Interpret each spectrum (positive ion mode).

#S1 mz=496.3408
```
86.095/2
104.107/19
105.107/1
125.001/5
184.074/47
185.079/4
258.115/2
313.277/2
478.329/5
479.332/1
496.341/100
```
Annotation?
Lipid: LPC 16:0 (C24H50NO7P, [M+H]+). RT 8.2 min.
Peaks:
  86.095 C5H12N+
  104.107 C5H14NO+
  125.001 C2H6O4P+
  184.074 C5H15NO4P+
  478.329 C24H49NO6P+ (loss of H2O)
  496.341 precursor

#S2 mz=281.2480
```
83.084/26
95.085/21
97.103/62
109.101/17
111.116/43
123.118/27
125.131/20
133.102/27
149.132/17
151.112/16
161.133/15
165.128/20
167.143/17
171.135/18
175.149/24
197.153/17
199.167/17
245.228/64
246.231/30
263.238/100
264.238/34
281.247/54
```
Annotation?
Ion formula C18H33O2+; adduct and structure open. Class: Fatty Acyls. (p = 1.00). RT 10.2 min.
Peaks:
  95.085 C7H11+ (loss of C11H22O2)
  97.103 C7H13+ (loss of C11H20O2)
  109.101 C8H13+ (loss of C10H20O2)
  111.116 C8H15+ (loss of C10H18O2)
  123.118 C9H15+ (loss of C9H18O2)
  133.102 C10H13+ (loss of C8H20O2)
  149.132 C11H17+ (loss of C7H16O2)
  151.112 C10H15O+ (loss of C8H18O)
  165.128 C11H17O+ (loss of C7H16O)
  167.143 C11H19O+ (loss of C7H14O)
  197.153 C12H21O2+ (loss of C6H12)
  245.228 C18H29+ (loss of 2 H2O)
  263.238 C18H31O+ (loss of H2O)
  281.247 precursor

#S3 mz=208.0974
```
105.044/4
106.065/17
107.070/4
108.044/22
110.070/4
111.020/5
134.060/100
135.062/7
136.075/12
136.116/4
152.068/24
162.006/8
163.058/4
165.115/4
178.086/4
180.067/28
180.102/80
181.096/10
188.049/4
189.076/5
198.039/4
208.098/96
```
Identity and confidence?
Ion formula C11H14NO3+; adduct and structure open. (p = 1.00). RT 4.2 min.
Peaks:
  106.065 C7H8N+ (loss of C4H6O3)
  108.044 C6H6NO+ (loss of C5H8O2)
  134.060 C8H8NO+ (loss of C3H6O2)
  136.075 C8H10NO+ (loss of C3H4O2)
  178.086 C10H12NO2+ (loss of CH2O)
  180.067 C9H10NO3+ (loss of C2H4)
  180.102 C10H14NO2+ (loss of CO)
  208.098 precursor

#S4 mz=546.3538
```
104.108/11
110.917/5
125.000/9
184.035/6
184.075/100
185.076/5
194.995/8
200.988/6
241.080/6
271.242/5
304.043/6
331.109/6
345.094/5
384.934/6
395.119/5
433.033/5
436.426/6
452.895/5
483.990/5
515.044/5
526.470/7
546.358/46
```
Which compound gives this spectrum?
[M+H]+ of LPC 20:3, C28H52NO7P (rule-based lipid annotation). Double-bond position and branching are not determined. RT 8.2 min.
Peaks:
  104.108 C5H14NO+
  125.000 C2H6O4P+
  184.075 C5H15NO4P+
  271.242 C20H31+
  546.358 precursor

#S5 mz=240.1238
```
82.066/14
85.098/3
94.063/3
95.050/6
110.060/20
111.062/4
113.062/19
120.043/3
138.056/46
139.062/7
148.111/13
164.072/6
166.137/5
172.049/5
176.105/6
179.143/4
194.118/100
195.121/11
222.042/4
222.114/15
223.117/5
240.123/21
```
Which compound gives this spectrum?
C12H18NO4+; most likely C12H17NO4 as [M+H]+. No structure assigned. (p = 0.96). RT 4.8 min.
Peaks:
  82.066 C5H8N+ (loss of C7H10O4)
  95.050 C6H7O+ (loss of C6H11NO3)
  110.060 C6H8NO+ (loss of C6H10O3)
  138.056 C7H8NO2+ (loss of C5H10O2)
  164.072 C9H10NO2+ (loss of C3H8O2)
  194.118 C11H16NO2+ (loss of CH2O2)
  222.114 C12H16NO3+ (loss of H2O)
  240.123 precursor

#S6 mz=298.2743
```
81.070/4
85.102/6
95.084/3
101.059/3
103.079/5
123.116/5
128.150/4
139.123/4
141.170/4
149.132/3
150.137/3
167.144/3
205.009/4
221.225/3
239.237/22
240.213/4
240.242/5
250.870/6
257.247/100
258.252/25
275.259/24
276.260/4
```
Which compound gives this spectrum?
Ion formula C18H36NO2+; adduct and structure open. (p = 0.95). RT 10.6 min.
Peaks:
  85.102 C6H13+
  123.116 C9H15+ (loss of C9H21NO2)
  239.237 C16H31O+ (loss of C2H5NO)
  257.247 C16H33O2+ (loss of C2H3N)

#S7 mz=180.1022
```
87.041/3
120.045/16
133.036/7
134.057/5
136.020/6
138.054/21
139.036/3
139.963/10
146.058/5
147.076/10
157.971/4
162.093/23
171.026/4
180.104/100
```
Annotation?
C10H14NO2+; most likely C10H13NO2 as [M+H]+. No structure assigned. (p = 0.99). RT 5.2 min.
Peaks:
  120.045 C7H6NO+ (loss of C3H8O)
  138.054 C7H8NO2+ (loss of C3H6)
  162.093 C10H12NO+ (loss of H2O)
  180.104 precursor

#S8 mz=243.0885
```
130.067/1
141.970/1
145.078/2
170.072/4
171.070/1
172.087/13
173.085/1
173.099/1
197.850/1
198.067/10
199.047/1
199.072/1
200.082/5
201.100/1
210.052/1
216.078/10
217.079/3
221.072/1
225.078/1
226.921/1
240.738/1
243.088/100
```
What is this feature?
C12H10N4O2, [M+H]+: lumichrome or an isomer (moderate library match). Cc1cc2nc3[nH]c(=O)[nH]c(=O)c3nc2cc1C. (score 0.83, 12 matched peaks). RT 4.4 min.
Peaks:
  130.067 C9H8N+ (loss of C3H3N3O2)
  170.072 C10H8N3+ (loss of C2H3NO2)
  172.087 C10H10N3+ (loss of C2HNO2)
  198.067 C11H8N3O+ (loss of CH3NO)
  200.082 C11H10N3O+ (loss of HNCO)
  216.078 C11H10N3O2+ (loss of HCN)
  243.088 precursor

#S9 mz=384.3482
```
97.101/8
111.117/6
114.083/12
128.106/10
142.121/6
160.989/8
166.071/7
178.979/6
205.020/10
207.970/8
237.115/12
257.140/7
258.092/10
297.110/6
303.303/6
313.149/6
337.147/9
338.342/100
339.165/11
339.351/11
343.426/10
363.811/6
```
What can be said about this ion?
Ion formula C23H46NO3+; adduct and structure open. (p = 0.98). RT 10.9 min.
Peaks:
  97.101 C7H13+
  111.117 C8H15+
  128.106 C7H14NO+
  303.303 C22H39+ (loss of CH7NO3)
  338.342 C22H44NO+ (loss of CH2O2)

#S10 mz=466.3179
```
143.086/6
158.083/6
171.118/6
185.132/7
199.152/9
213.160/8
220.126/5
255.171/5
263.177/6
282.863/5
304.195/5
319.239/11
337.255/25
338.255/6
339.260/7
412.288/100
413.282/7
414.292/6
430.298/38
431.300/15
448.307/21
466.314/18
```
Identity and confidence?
C26H43NO6, [M+H]+: glycocholic acid or an isomer (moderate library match). CC(CCC(=O)NCC(=O)O)C1CCC2C3C(O)CC4CC(O)CCC4(C)C3CC(O)C12C. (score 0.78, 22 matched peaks). RT 6.0 min.
Peaks:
  171.118 C13H15+
  185.132 C14H17+
  337.255 C24H33O+ (loss of C2H11NO5)
  338.255 C16H36NO6+ (loss of C10H8)
  412.288 C26H38NO3+ (loss of 3 H2O)
  430.298 C26H40NO4+ (loss of 2 H2O)
  448.307 C26H42NO5+ (loss of H2O)
  466.314 precursor

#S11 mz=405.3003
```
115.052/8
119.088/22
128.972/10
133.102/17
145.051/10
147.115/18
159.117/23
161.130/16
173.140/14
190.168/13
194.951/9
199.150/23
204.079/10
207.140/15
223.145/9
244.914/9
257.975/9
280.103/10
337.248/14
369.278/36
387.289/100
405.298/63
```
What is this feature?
Ion formula C25H41O4+; adduct and structure open. (p = 0.99). RT 7.3 min.
Chance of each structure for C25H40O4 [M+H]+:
  10% COC(=O)CCC(C)C1CCC2C3CCC4CC(O)CCC4(C)C3C3OC3C12C
  5% 7b-Hydroxy-3-oxo-5b-cholan-24-oate, COC(=O)CCC(C)C1CCC2C3C(O)CC4CC(=O)CCC4(C)C3CCC12C
  4% COC(=O)CCC(C)C1CCC2C3C(=O)CC4CC(O)CCC4(C)C3CCC12C
  81% none of these
Peaks:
  133.102 C10H13+
  145.051 C6H9O4+
  159.117 C12H15+
  199.150 C15H19+
  207.140 C13H19O2+ (loss of C12H22O2)
  369.278 C25H37O2+ (loss of 2 H2O)
  387.289 C25H39O3+ (loss of H2O)
  405.298 precursor

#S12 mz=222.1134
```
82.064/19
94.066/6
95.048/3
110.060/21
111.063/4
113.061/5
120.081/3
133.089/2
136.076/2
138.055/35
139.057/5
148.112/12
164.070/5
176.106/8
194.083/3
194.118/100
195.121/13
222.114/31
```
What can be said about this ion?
Ion formula C12H16NO3+; adduct and structure open. (p = 1.00). RT 4.8 min.
Peaks:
  82.064 C5H8N+ (loss of C7H8O3)
  94.066 C6H8N+ (loss of C6H8O3)
  110.060 C6H8NO+ (loss of C6H8O2)
  113.061 C6H9O2+ (loss of C6H7NO)
  138.055 C7H8NO2+ (loss of C5H8O)
  148.112 C10H14N+ (loss of C2H2O3)
  164.070 C9H10NO2+ (loss of C3H6O)
  176.106 C11H14NO+ (loss of CH2O2)
  194.118 C11H16NO2+ (loss of CO)
  222.114 precursor

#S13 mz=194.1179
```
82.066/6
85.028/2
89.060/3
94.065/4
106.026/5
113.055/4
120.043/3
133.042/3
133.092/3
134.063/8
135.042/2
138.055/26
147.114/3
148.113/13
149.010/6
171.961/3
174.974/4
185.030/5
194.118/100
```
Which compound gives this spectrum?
Ion formula C11H16NO2+; adduct and structure open. Possibly formed in the source. (p = 1.00). RT 4.8 min.
Peaks:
  82.066 C5H8N+ (loss of C6H8O2)
  85.028 C4H5O2+ (loss of C7H11N)
  94.065 C6H8N+ (loss of C5H8O2)
  138.055 C7H8NO2+ (loss of C4H8)
  148.113 C10H14N+ (loss of CH2O2)
  194.118 precursor

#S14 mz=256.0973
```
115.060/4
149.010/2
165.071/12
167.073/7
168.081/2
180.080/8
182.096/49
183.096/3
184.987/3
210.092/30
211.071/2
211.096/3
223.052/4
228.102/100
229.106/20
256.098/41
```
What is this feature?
Ion formula probably C15H14NO3+. (p = 0.77). RT 4.9 min.
Peaks:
  165.071 C13H9+ (loss of C2H5NO3)
  180.080 C13H10N+ (loss of C2H4O3)
  182.096 C13H12N+ (loss of C2H2O3)
  210.092 C14H12NO+ (loss of CH2O2)
  228.102 C14H14NO2+ (loss of CO)
  256.098 precursor

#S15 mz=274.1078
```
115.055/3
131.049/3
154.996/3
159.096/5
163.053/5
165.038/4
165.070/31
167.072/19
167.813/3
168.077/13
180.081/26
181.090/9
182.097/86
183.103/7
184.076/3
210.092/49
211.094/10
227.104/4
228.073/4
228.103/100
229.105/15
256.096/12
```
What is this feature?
C15H16NO4+; most likely C15H15NO4 as [M+H]+. No structure assigned. (p = 0.93). RT 4.9 min.
Peaks:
  163.053 C13H7+ (loss of C2H9NO4)
  165.070 C13H9+ (loss of C2H7NO4)
  167.072 C9H11O3+ (loss of C6H5NO)
  180.081 C13H10N+ (loss of C2H6O4)
  182.097 C13H12N+ (loss of C2H4O4)
  210.092 C14H12NO+ (loss of CH2O2 + H2O)
  228.103 C14H14NO2+ (loss of CH2O2)
  256.096 C15H14NO3+ (loss of H2O)

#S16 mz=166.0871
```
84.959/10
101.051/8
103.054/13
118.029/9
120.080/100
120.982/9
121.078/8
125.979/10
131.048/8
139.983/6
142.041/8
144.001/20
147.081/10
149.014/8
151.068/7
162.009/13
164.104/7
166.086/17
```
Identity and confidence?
Ion formula C9H12NO2+; adduct and structure open. Possibly formed in the source. (p = 1.00). RT 4.0 min.
Peaks:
  103.054 C8H7+ (loss of CH5NO2)
  118.029 C7H4NO+ (loss of C2H8O)
  120.080 C8H10N+ (loss of CH2O2)
  131.048 C9H7O+ (loss of H2O + NH3)
  166.086 precursor

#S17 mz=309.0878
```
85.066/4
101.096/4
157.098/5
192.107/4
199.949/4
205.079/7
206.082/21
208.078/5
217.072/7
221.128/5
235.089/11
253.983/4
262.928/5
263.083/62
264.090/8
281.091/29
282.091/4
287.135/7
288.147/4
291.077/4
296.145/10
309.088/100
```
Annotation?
C17H13N2O4+; most likely C17H12N2O4 as [M+H]+. No structure assigned. (p = 0.93). RT 5.1 min.
Chance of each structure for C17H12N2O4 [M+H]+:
  47% Flazin, O=C(O)c1cc2c([nH]c3ccccc32)c(-c2ccc(CO)o2)n1
  3% Chaetominedione, O=c1[nH]c(O)c2cc3ccccc3nc2c1-c1ccc(CO)o1
  50% none of these
Peaks:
  235.089 C15H11N2O+ (loss of C2H2O3)
  263.083 C16H11N2O2+ (loss of CH2O2)
  281.091 C16H13N2O3+ (loss of CO)
  291.077 C17H11N2O3+ (loss of H2O)
  309.088 precursor

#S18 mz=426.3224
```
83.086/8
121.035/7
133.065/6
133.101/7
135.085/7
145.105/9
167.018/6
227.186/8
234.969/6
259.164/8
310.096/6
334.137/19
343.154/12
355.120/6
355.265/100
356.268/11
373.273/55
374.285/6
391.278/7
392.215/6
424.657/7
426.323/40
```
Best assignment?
Ion formula C24H44NO5+; adduct and structure open. (p = 1.00). RT 6.6 min.
Peaks:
  83.086 C6H11+
  133.065 C9H9O+
  133.101 C10H13+
  355.265 C24H35O2+ (loss of H9NO3)
  373.273 C24H37O3+ (loss of 2 H2O + NH3)
  426.323 precursor

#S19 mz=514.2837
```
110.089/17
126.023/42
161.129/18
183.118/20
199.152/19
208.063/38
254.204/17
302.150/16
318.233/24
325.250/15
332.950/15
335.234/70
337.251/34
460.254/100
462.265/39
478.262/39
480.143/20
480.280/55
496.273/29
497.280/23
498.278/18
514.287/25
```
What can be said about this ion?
Ion formula C26H44NO7S+; adduct and structure open. (p = 0.92). RT 5.4 min.
Peaks:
  126.023 C2H8NO3S+
  183.118 C14H15+
  199.152 C12H23S+
  208.063 C7H14NO4S+
  337.251 C24H33O+ (loss of C2H11NO6S)
  460.254 C26H38NO4S+ (loss of 3 H2O)
  478.262 C26H40NO5S+ (loss of 2 H2O)
  496.273 C26H42NO6S+ (loss of H2O)
  514.287 precursor

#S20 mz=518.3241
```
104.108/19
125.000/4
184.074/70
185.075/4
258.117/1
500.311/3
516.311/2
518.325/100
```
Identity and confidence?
Level 3: LPC 18:3 | C26H48NO7P | [M+H]+. RT 7.6 min.
Peaks:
  104.108 C5H14NO+
  125.000 C2H6O4P+
  184.074 C5H15NO4P+
  500.311 C26H47NO6P+ (loss of H2O)
  518.325 precursor

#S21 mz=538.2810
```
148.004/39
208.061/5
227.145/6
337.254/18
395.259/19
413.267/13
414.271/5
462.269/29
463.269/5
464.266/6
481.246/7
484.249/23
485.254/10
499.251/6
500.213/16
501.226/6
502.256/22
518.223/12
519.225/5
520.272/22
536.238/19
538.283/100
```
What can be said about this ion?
Formula C26H45NO7S, ion [M+Na]+. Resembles Taurocholic acid (CC(CCC(O)=NCCS(=O)(=O)O)C1CCC2C3C(O)CC4CC(O)CCC4(C)C3CC(O)C12C) but not peak for peak; possibly an isomer. Alternative with the same formula: CC(CCC(=O)NCCS(=O)(=O)O)C1C(O)CC2C3C(O)CC4CC(O)CCC4(C)C3CCC21C. RT 5.6 min.
Peaks:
  208.061 C10H10NO4+
  413.267 C24H38NaO4+ (loss of C2H7NO3S)
  520.272 C26H43NNaO6S+ (loss of H2O)
  538.283 precursor

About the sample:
Organism or sample type: Mus musculus
Instrument: Bruker impact HD (Q-TOF)
Time: embryonic day 17.5
Material: maternal liver
Project: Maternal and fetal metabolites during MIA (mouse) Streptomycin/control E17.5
